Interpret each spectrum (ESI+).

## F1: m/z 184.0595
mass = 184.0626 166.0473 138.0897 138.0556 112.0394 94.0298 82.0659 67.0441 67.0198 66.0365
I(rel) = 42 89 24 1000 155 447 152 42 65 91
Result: Ion C8H10NO4+, likely [M+H]+ of C8H9NO4; structure open. Eluted at 172 s.
Peaks:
- 82.0659 C5H8N+ loss of C3H2O4
- 94.0298 C5H4NO+ loss of C3H6O3
- 112.0394 C5H6NO2+ loss of C3H4O2
- 138.0556 C7H8NO2+ loss of CH2O2
- 184.0626 C8H10NO4+ precursor

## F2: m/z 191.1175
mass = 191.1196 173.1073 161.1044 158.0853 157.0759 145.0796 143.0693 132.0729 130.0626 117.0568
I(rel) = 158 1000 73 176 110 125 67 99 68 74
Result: Ion formula C11H15N2O+; adduct and structure open. Another ion of the same compound would help confirm this. Eluted at 176 s.
Peaks:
- 157.0759 C10H9N2+ loss of CH6O
- 158.0853 C10H10N2+•
- 173.1073 C11H13N2+ loss of H2O
- 191.1196 C11H15N2O+ precursor

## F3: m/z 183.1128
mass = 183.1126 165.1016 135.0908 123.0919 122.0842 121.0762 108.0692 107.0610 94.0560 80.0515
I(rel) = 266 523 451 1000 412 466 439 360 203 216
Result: Ion formula C9H15N2O2+; adduct and structure open. Likely class: Diazines. Possibly formed in the source. Eluted at 197 s.
Peaks:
- 107.0610 C6H7N2+ loss of C3H8O2
- 108.0692 C6H8N2+•
- 121.0762 C7H9N2+ loss of C2H6O2
- 122.0842 C7H10N2+•
- 123.0919 C7H11N2+ loss of C2H4O2
- 165.1016 C9H13N2O+ loss of H2O
- 183.1126 C9H15N2O2+ precursor

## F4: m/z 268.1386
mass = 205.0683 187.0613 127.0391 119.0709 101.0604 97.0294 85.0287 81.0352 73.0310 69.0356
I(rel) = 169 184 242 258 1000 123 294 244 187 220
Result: Ion C10H22NO7+, likely [M+NH4]+ of C10H18O7; structure open. Eluted at 164 s.
Peaks:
- 85.0287 C4H5O2+ loss of C6H17NO5
- 97.0294 C5H5O2+ loss of C5H17NO5
- 101.0604 C5H9O2+ loss of C5H13NO5
- 119.0709 C5H11O3+ loss of C5H11NO4
- 127.0391 C6H7O3+ loss of C4H15NO4
- 187.0613 C8H11O5+ loss of C2H11NO2

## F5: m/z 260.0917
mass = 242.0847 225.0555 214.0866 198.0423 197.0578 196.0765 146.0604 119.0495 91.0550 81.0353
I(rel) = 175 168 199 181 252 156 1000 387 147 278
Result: Ion C14H14NO4+, likely [M+H]+ of C14H13NO4; structure open. Eluted at 198 s.
Peaks:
- 91.0550 C7H7+ loss of C7H7NO4
- 119.0495 C8H7O+ loss of C6H7NO3
- 146.0604 C9H8NO+ loss of C5H6O3
- 196.0765 C13H10NO+ loss of CH2O2 + H2O
- 214.0866 C13H12NO2+ loss of CH2O2
- 225.0555 C14H9O3+ loss of H2O + NH3

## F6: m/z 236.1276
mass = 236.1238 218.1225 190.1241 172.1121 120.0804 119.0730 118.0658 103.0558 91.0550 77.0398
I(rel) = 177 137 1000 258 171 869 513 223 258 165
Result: Ion C13H18NO3+, likely [M+H]+ of C13H17NO3; structure open. Likely class: Carboxylic acids and derivatives. Eluted at 189 s.
Peaks:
- 77.0398 C6H5+ loss of C7H13NO3
- 91.0550 C7H7+ loss of C6H11NO3
- 118.0658 C8H8N+ loss of C5H10O3
- 119.0730 C8H9N+•
- 120.0804 C8H10N+ loss of C5H8O3
- 172.1121 C12H14N+ loss of CH2O2 + H2O
- 190.1241 C12H16NO+ loss of CH2O2
Candidates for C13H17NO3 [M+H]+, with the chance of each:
- CC(=O)C(C)NC(Cc1ccccc1)C(=O)O (in silico) (0.19)
- other (0.81)

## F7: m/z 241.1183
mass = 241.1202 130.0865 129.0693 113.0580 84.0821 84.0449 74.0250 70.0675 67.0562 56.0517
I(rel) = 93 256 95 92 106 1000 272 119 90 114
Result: Ion formula C11H17N2O4+; adduct and structure open. Likely class: Carboxylic acids and derivatives. Eluted at 182 s.
Peaks:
- 74.0250 C2H4NO2+ loss of C9H13NO2
- 84.0449 C4H6NO+ loss of C7H11NO3
- 84.0821 C5H10N+ loss of C6H7NO4
- 129.0693 C10H9+ loss of CH8N2O4
- 130.0865 C6H12NO2+ loss of C5H5NO2
- 241.1202 C11H17N2O4+ precursor

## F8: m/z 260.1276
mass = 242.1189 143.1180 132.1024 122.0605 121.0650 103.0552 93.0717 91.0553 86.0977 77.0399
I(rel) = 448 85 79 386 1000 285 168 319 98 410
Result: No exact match. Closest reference: Ritodrine, CC(NCCc1ccc(O)cc1)C(O)c1ccc(O)cc1 ([M+H]+ 288.1594), shifted by -28.0313 (-C2H4). (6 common, 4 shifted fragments) So [M+H]+ of C15H17NO3. The scaffold is a hypothesis. Eluted at 181 s.
Peaks:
- 77.0399 C6H5+ loss of C9H13NO3
- 91.0553 C7H7+ loss of C8H11NO3
- 103.0552 C8H7+ loss of C7H11NO3
- 121.0650 C8H9O+ loss of C7H9NO2
- 122.0605 C7H8NO+ loss of C8H10O2
- 242.1189 C15H16NO2+ loss of H2O

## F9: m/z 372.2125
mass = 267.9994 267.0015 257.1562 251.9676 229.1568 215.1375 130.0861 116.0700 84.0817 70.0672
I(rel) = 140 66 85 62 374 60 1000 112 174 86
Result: Ion C17H30N3O6+, likely [M+H]+ of C17H29N3O6; structure open. Likely class: Carboxylic acids and derivatives. Eluted at 187 s.
Peaks:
- 84.0817 C5H10N+
- 116.0700 C5H10NO2+
- 130.0861 C6H12NO2+
- 229.1568 C11H21N2O3+ loss of C6H9NO3

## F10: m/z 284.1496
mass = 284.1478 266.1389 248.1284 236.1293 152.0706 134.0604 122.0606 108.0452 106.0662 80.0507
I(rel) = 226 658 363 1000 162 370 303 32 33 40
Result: Ion C14H22NO5+, likely [M+H]+ of C14H21NO5; structure open. Eluted at 205 s.
Peaks:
- 122.0606 C7H8NO+ loss of C7H14O4
- 134.0604 C8H8NO+ loss of C6H14O4
- 152.0706 C8H10NO2+ loss of C6H12O3
- 236.1293 C13H18NO3+ loss of CH4O2
- 248.1284 C14H18NO3+ loss of 2 H2O
- 266.1389 C14H20NO4+ loss of H2O
- 284.1478 C14H22NO5+ precursor

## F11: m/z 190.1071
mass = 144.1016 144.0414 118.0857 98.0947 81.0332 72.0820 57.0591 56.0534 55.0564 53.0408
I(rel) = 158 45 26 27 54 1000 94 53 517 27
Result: Ion formula C8H16NO4+; adduct and structure open. Likely class: Carboxylic acids and derivatives. Eluted at 205 s.
Peaks:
- 72.0820 C4H10N+ loss of C4H6O4
- 81.0332 C5H5O+ loss of C3H11NO3
- 144.1016 C7H14NO2+ loss of CH2O2

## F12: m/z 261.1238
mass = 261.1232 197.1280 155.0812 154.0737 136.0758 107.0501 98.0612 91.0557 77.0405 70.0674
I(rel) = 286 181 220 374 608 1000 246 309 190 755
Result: cyclo(tyrosyl-prolyl), O=C1NC(Cc2ccc(O)cc2)C(=O)N2CCCC12 or a close isomer (C14H16N2O3, [M+H]+). Likely class: Carboxylic acids and derivatives. Eluted at 206 s.
Peaks:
- 98.0612 C5H8NO+ loss of C9H9NO2
- 107.0501 C7H7O+ loss of C7H10N2O2
- 136.0758 C8H10NO+ loss of C6H7NO2
- 154.0737 C7H10N2O2+•
- 155.0812 C7H11N2O2+ loss of C7H6O
- 261.1232 C14H17N2O3+ precursor
Candidates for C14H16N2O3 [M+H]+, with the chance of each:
- cyclo(tyrosyl-prolyl), O=C1NC(Cc2ccc(O)cc2)C(=O)N2CCCC12 (0.95)
- other (0.05)

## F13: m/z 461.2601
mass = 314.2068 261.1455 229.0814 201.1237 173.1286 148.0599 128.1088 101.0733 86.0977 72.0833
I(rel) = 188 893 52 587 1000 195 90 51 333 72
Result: Ion C20H37N4O8+, likely [M+H]+ of C20H36N4O8; structure open. Eluted at 198 s.
Peaks:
- 86.0977 C5H12N+
- 148.0599 C5H10NO4+
- 173.1286 C8H17N2O2+
- 201.1237 C9H17N2O3+
- 229.0814 C9H13N2O5+
- 261.1455 C11H21N2O5+
- 314.2068 C15H28N3O4+ loss of C5H9NO4

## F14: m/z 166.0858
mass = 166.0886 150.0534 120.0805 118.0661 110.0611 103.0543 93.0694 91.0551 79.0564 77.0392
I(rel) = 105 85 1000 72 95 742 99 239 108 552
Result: Ion C9H12NO2+, likely [M+H]+ of C9H11NO2; structure open. Eluted at 181 s.
Peaks:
- 77.0392 C6H5+ loss of C3H7NO2
- 91.0551 C7H7+ loss of C2H5NO2
- 93.0694 C7H9+ loss of C2H3NO2
- 103.0543 C8H7+ loss of CH5NO2
- 110.0611 C6H8NO+ loss of C3H4O
- 118.0661 C8H8N+ loss of CH4O2
- 120.0805 C8H10N+ loss of CH2O2
- 166.0886 C9H12NO2+ precursor
Candidates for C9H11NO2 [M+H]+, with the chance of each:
- Phenylalanine, NC(Cc1ccccc1)C(=O)O (0.16)
- other (0.84)

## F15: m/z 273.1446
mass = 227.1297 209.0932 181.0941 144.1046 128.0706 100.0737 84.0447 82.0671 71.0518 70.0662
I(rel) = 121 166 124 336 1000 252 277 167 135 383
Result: Ion C12H21N2O5+, likely [M+H]+ of C12H20N2O5; structure open. Eluted at 179 s.
Peaks:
- 70.0662 C4H8N+
- 84.0447 C4H6NO+ loss of C8H15NO4
- 128.0706 C6H10NO2+ loss of C6H11NO3
- 209.0932 C10H13N2O3+ loss of C2H8O2

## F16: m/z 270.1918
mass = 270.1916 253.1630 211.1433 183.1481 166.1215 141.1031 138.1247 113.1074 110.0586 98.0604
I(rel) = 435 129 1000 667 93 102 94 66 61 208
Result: Ion C12H24N5O2+, likely [M+H]+ of C12H23N5O2; structure open. Likely class: Carboxylic acids and derivatives. Eluted at 174 s.
Peaks:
- 98.0604 C5H8NO+ loss of C7H16N4O
- 113.1074 C6H13N2+ loss of C6H11N3O2
- 141.1031 C7H13N2O+ loss of C5H11N3O
- 270.1916 C12H24N5O2+ precursor
Candidates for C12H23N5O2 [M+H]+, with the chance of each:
- cyclo(L-Leu-Arg), CC(C)CC1NC(=O)C(CCCNC(=N)N)NC1=O (0.44)
- CCC(C)C1NC(=O)C(CCCNC(=N)N)NC1=O (in silico) (0.07)
- other (0.49)

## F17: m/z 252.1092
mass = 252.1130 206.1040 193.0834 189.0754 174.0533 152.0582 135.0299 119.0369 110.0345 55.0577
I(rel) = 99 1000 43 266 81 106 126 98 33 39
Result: Ion C10H14N5O3+, likely [M+H]+ of C10H13N5O3; structure open. Likely class: Carboxylic acids and derivatives. Eluted at 201 s.
Peaks:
- 135.0299 C5H3N4O+ loss of C5H11NO2
- 152.0582 C7H8N2O2+•
- 206.1040 C9H12N5O+ loss of CH2O2

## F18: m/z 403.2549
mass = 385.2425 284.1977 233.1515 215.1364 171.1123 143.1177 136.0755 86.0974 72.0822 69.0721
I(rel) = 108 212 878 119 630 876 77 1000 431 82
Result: Ion C18H35N4O6+, likely [M+H]+ of C18H34N4O6; structure open. Likely class: Polypeptides. Eluted at 198 s.
Peaks:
- 86.0974 C5H12N+
- 136.0755 C8H10NO+
- 143.1177 C7H15N2O+
- 171.1123 C8H15N2O2+
- 233.1515 C10H21N2O4+ loss of C8H14N2O2
- 284.1977 C14H26N3O3+ loss of C4H9NO3

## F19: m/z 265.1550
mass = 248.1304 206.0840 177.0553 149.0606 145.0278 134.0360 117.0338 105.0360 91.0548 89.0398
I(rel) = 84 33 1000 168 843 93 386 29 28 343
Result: Level 2: Feruloylputrescine | C14H20N2O3 | [M+H]+ | c1cc(C=CC(=O)NCCCCN)cc(OC)c1O Isomers are not excluded. Belongs to Phenylpropanoids and polyketides > Cinnamic acids and derivatives. Eluted at 204 s.
Peaks:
- 89.0398 C7H5+ loss of C7H16N2O3
- 91.0548 C7H7+ benzyl/tropylium
- 117.0338 C8H5O+ loss of C6H16N2O2
- 145.0278 C9H5O2+ loss of C5H16N2O
- 149.0606 C9H9O2+ (piece *C=Cc1ccc(O)c(OC)c1)
- 177.0553 C10H9O3+ feruloyl acylium
- 248.1304 C14H18NO3+ loss of NH3

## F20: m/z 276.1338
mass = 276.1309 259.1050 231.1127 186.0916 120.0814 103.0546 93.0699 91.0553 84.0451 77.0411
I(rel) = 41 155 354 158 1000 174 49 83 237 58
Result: Ion formula C14H18N3O3+; adduct and structure open. Likely class: Carboxylic acids and derivatives. Eluted at 186 s.
Peaks:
- 84.0451 C4H6NO+ loss of C10H12N2O2
- 91.0553 C7H7+ loss of C7H11N3O3
- 93.0699 C7H9+ loss of C7H9N3O3
- 103.0546 C8H7+ loss of C6H11N3O3
- 120.0814 C8H10N+ loss of C6H8N2O3
- 186.0916 C12H12NO+ loss of C2H6N2O2
- 231.1127 C13H15N2O2+ loss of CH3NO
Candidates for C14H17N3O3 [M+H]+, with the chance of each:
- Cyclo(S-Phe-S-Gln), NC(=O)CCC1NC(=O)C(Cc2ccccc2)NC1=O (0.30)
- other (0.70)

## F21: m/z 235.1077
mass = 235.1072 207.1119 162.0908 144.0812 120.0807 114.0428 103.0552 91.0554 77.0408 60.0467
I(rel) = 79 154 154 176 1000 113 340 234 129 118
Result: Ion C12H15N2O3+, likely [M+H]+ of C12H14N2O3; structure open. Likely class: Carboxylic acids and derivatives. Eluted at 193 s.
Peaks:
- 91.0554 C7H7+ loss of C5H8N2O3
- 103.0552 C8H7+ loss of C4H8N2O3
- 120.0807 C8H10N+ loss of C4H5NO3
- 144.0812 C10H10N+ loss of C2H5NO3
- 162.0908 C10H12NO+ loss of C2H3NO2
- 207.1119 C11H15N2O2+ loss of CO
- 235.1072 C12H15N2O3+ precursor
Candidates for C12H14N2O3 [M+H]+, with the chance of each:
- CYCLO(-PHE-SER), O=C1NC(Cc2ccccc2)C(=O)NC1CO (0.33)
- 6-benzyl-3-hydroxy-3-methylpiperazine-2,5-dione, CC1(O)NC(=O)C(Cc2ccccc2)NC1=O (0.06)
- NC(CO)C1=NC(Cc2ccccc2)C(=O)O1 (in silico) (0.03)
- other (0.58)

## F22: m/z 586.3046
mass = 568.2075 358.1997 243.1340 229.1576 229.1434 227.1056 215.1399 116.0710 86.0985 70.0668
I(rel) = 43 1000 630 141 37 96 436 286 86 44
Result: Ion C26H44N5O10+, likely [M+H]+ of C26H43N5O10; structure open. Eluted at 172 s.
Peaks:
- 116.0710 C5H10NO2+
- 215.1399 C10H19N2O3+
- 229.1576 C14H19N3+•
- 243.1340 C11H19N2O4+

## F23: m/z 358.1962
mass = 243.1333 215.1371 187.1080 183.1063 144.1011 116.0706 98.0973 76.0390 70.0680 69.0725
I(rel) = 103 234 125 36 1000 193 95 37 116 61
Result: Ion C16H28N3O6+, likely [M+H]+ of C16H27N3O6; structure open. Likely class: Polypeptides. Eluted at 166 s.
Peaks:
- 98.0973 C6H12N+
- 116.0706 C5H10NO2+
- 144.1011 C7H14NO2+
- 187.1080 C8H15N2O3+ loss of C8H13NO3
- 243.1333 C11H19N2O4+ loss of C5H9NO2

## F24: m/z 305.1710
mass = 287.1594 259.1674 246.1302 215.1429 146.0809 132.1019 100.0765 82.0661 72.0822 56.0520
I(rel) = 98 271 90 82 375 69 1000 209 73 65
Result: Ion C13H25N2O6+, likely [M+H]+ of C13H24N2O6; structure open. Likely class: Carboxylic acids and derivatives. Eluted at 201 s.
Peaks:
- 82.0661 C5H8N+
- 100.0765 C5H10NO+
- 132.1019 C6H14NO2+ loss of C7H11NO4
- 146.0809 C6H12NO3+ loss of C7H13NO3
- 259.1674 C12H23N2O4+ loss of CH2O2
- 287.1594 C13H23N2O5+ loss of H2O
Candidates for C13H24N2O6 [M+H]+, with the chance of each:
- CCC(C)C(NC(=O)C(NC(C)C(=O)O)C(C)O)C(=O)O (in silico) (0.05)
- CCC(C)C(NC(=O)C(C)NC(C(=O)O)C(C)O)C(=O)O (in silico) (0.05)
- other (0.90)

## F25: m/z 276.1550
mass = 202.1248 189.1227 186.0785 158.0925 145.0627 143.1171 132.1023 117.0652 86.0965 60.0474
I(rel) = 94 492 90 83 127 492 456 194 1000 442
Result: Ion C11H22N3O5+, likely [M+H]+ of C11H21N3O5; structure open. Likely class: Carboxylic acids and derivatives. Eluted at 163 s.
Peaks:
- 86.0965 C5H12N+ loss of C6H10N2O5
- 117.0652 C4H9N2O2+ loss of C7H13NO3
- 132.1023 C6H14NO2+ loss of C5H8N2O3
- 145.0627 C8H7N3+•
- 158.0925 C6H12N3O2+ loss of C5H10O3
- 189.1227 C8H17N2O3+ loss of C3H5NO2
Candidates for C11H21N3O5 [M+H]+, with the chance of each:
- Ser-Gly-Leu, CC(C)CC(NC(=O)CNC(=O)C(N)CO)C(=O)O (0.45)
- Ser-Gly-Ile, CCC(C)C(NC(=O)CNC(=O)C(N)CO)C(=O)O (0.05)
- other (0.50)

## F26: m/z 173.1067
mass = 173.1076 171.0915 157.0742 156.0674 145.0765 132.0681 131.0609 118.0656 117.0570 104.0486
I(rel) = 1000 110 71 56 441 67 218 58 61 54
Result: Ion formula C11H13N2+; adduct and structure open. Eluted at 179 s.
Peaks:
- 104.0486 C7H6N+ loss of C4H7N
- 117.0570 C8H7N+•
- 118.0656 C8H8N+ loss of C3H5N
- 131.0609 C8H7N2+ loss of C3H6
- 132.0681 C8H8N2+•
- 145.0765 C9H9N2+ loss of C2H4
- 173.1076 C11H13N2+ precursor

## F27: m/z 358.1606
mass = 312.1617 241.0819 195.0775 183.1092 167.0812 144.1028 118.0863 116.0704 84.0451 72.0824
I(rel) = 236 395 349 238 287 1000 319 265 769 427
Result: Ion formula C15H24N3O7+; adduct and structure open. Eluted at 194 s.
Peaks:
- 84.0451 C4H6NO+
- 116.0704 C5H10NO2+
- 118.0863 C5H12NO2+
- 144.1028 C7H14NO2+
- 167.0812 C8H11N2O2+ loss of C7H13NO5
- 195.0775 C9H11N2O3+ loss of C6H13NO4
- 241.0819 C10H13N2O5+ loss of C5H11NO2

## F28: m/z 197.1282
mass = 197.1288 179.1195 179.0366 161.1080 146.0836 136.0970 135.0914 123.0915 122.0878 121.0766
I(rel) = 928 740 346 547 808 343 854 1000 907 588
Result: Ion C10H17N2O2+, likely [M+H]+ of C10H16N2O2; structure open. Likely class: Diazines. Eluted at 192 s.
Peaks:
- 121.0766 C7H9N2+ loss of C3H8O2
- 123.0915 C7H11N2+ loss of C3H6O2
- 135.0914 C8H11N2+ loss of C2H6O2
- 146.0836 C9H10N2+•
- 161.1080 C10H13N2+ loss of 2 H2O
- 179.1195 C10H15N2O+ loss of H2O
- 197.1288 C10H17N2O2+ precursor

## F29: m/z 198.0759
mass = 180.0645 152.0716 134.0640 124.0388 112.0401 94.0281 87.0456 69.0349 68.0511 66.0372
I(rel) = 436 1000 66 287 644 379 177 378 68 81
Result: Ion formula C9H12NO4+; adduct and structure open. Eluted at 185 s.
Peaks:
- 94.0281 C5H4NO+ loss of C4H8O3
- 112.0401 C5H6NO2+ loss of C4H6O2
- 124.0388 C6H6NO2+ loss of C3H6O2
- 152.0716 C8H10NO2+ loss of CH2O2

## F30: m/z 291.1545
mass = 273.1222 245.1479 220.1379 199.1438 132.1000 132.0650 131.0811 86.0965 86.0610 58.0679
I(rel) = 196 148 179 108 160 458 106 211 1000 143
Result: Ion C12H23N2O6+, likely [M+H]+ of C12H22N2O6; structure open. Likely class: Carboxylic acids and derivatives. Eluted at 168 s.
Peaks:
- 86.0610 C4H8NO+
- 86.0965 C5H12N+
- 131.0811 C5H11N2O2+ loss of C7H12O4
- 132.0650 C5H10NO3+ loss of C7H13NO3
- 199.1438 C10H19N2O2+ loss of C2H4O4
- 273.1222 C12H19NO6+•

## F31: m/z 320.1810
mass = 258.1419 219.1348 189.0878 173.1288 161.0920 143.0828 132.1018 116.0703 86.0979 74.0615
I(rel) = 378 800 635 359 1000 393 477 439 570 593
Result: Ion C13H26N3O6+, likely [M+H]+ of C13H25N3O6; structure open. Likely class: Polypeptides. Eluted at 174 s.
Peaks:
- 116.0703 C5H10NO2+
- 132.1018 C6H14NO2+ loss of C7H12N2O4
- 143.0828 C6H11N2O2+ loss of C7H15NO4
- 161.0920 C6H13N2O3+ loss of C7H13NO3
- 173.1288 C8H17N2O2+ loss of C5H9NO4
- 189.0878 C7H13N2O4+ loss of C6H13NO2
- 219.1348 C9H19N2O4+ loss of C4H7NO2

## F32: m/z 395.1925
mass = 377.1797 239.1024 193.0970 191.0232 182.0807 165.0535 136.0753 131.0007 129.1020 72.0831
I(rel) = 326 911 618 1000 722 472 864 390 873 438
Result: Ion C18H27N4O6+, likely [M+H]+ of C18H26N4O6; structure open. Likely class: Polypeptides. Eluted at 178 s.
Peaks:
- 129.1020 C6H13N2O+
- 136.0753 C8H10NO+
- 165.0535 C7H7N3O2+•
- 182.0807 C9H12NO3+
- 193.0970 C10H13N2O2+
- 239.1024 C11H15N2O4+ loss of C7H12N2O2
Candidates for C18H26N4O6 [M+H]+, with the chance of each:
- CC(C)C(NC(=O)CN)C(=O)NCC(=O)NC(Cc1ccc(O)cc1)C(=O)O (in silico) (0.14)
- other (0.86)

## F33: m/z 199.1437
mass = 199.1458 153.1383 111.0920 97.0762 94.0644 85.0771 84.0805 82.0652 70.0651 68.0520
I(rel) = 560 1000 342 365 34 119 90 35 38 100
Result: Ion formula C10H19N2O2+; adduct and structure open. Likely class: Carboxylic acids and derivatives. Eluted at 195 s.
Peaks:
- 84.0805 C5H10N+ loss of C5H9NO2
- 85.0771 C4H9N2+ loss of C6H10O2
- 97.0762 C5H9N2+ loss of C5H10O2
- 111.0920 C6H11N2+ loss of C4H8O2
- 153.1383 C9H17N2+ loss of CH2O2
- 199.1458 C10H19N2O2+ precursor

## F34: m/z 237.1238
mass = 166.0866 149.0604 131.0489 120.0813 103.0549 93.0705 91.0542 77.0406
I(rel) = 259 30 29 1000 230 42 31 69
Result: Ion C12H17N2O3+, likely [M+H]+ of C12H16N2O3; structure open. Likely class: Carboxylic acids and derivatives. Eluted at 190 s.
Peaks:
- 93.0705 C7H9+ loss of C5H8N2O3
- 103.0549 C8H7+ loss of C4H10N2O3
- 120.0813 C8H10N+ loss of C4H7NO3
- 166.0866 C9H12NO2+ loss of C3H5NO
Candidates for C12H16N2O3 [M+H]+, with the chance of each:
- 2-(ethylcarbamoylamino)-3-phenylpropanoic acid, CCNC(=O)NC(Cc1ccccc1)C(=O)O (0.14)
- Ala-phe, CC(N)C(=O)NC(Cc1ccccc1)C(=O)O (0.11)
- beta-Ala-Phe, NCCC(=O)NC(Cc1ccccc1)C(=O)O (0.05)
- other (0.70)

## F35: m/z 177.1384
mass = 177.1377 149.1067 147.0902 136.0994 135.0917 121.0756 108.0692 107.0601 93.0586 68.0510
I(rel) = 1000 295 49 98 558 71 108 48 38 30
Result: Ion C11H17N2+, likely [M+H]+ of C11H16N2; structure open. Eluted at 179 s.
Peaks:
- 107.0601 C6H7N2+ loss of C5H10
- 108.0692 C6H8N2+•
- 121.0756 C7H9N2+ loss of C4H8
- 135.0917 C8H11N2+ loss of C3H6
- 136.0994 C8H12N2+•
- 149.1067 C9H13N2+ loss of C2H4
- 177.1377 C11H17N2+ precursor
Candidates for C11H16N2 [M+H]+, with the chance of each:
- 1,2,3,4,6,7,8,9-octahydropyrido[1,2-a]benzimidazole, C1CCc2c(nc3n2CCCC3)C1 (0.19)
- other (0.81)

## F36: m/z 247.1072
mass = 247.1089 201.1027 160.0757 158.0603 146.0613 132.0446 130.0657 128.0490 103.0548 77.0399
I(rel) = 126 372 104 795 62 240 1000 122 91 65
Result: Ion formula C13H15N2O3+; adduct and structure open. Likely class: Carboxylic acids and derivatives. Eluted at 170 s.
Peaks:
- 77.0399 C6H5+ loss of C7H10N2O3
- 103.0548 C8H7+ loss of C5H8N2O3
- 128.0490 C9H6N+ loss of C4H9NO3
- 130.0657 C9H8N+ loss of C4H7NO3
- 132.0446 C8H6NO+ loss of C5H9NO2
- 146.0613 C9H8NO+ loss of C4H7NO2
- 158.0603 C10H8NO+ loss of C3H7NO2
- 160.0757 C10H10NO+ loss of C3H5NO2
- 201.1027 C12H13N2O+ loss of CH2O2
- 247.1089 C13H15N2O3+ precursor

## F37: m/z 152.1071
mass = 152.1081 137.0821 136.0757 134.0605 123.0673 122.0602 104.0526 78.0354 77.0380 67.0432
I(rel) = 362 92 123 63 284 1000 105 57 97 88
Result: Ion C9H14NO+, likely [M+H]+ of C9H13NO; structure open. Eluted at 204 s.
Peaks:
- 77.0380 C6H5+ loss of C3H9NO
- 122.0602 C7H8NO+ loss of C2H6
- 123.0673 C7H9NO+•
- 136.0757 C8H10NO+ loss of CH4
- 152.1081 C9H14NO+ precursor
Candidates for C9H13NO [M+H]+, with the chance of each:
- 6-butan-2-ylpyridin-3-ol, CCC(C)c1ccc(O)cn1 (0.17)
- 2-butan-2-ylpyridin-3-ol, CCC(C)c1ncccc1O (0.03)
- other (0.80)

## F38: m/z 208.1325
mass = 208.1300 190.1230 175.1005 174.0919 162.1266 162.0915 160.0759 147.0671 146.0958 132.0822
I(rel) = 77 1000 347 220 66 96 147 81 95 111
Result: Ion formula C12H18NO2+; adduct and structure open. Eluted at 173 s.
Peaks:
- 132.0822 C9H10N+ loss of C3H8O2
- 146.0958 C10H12N+ loss of C2H6O2
- 160.0759 C10H10NO+ loss of C2H8O
- 162.0915 C10H12NO+ loss of C2H6O
- 174.0919 C11H12NO+ loss of CH6O
- 175.1005 C11H13NO+•
- 190.1230 C12H16NO+ loss of H2O

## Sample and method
Source given for the study: vinegar
Mass spectrometer: Agilent 5977B,  TripleTOF5600
Sample: material: commercial vinegar
Data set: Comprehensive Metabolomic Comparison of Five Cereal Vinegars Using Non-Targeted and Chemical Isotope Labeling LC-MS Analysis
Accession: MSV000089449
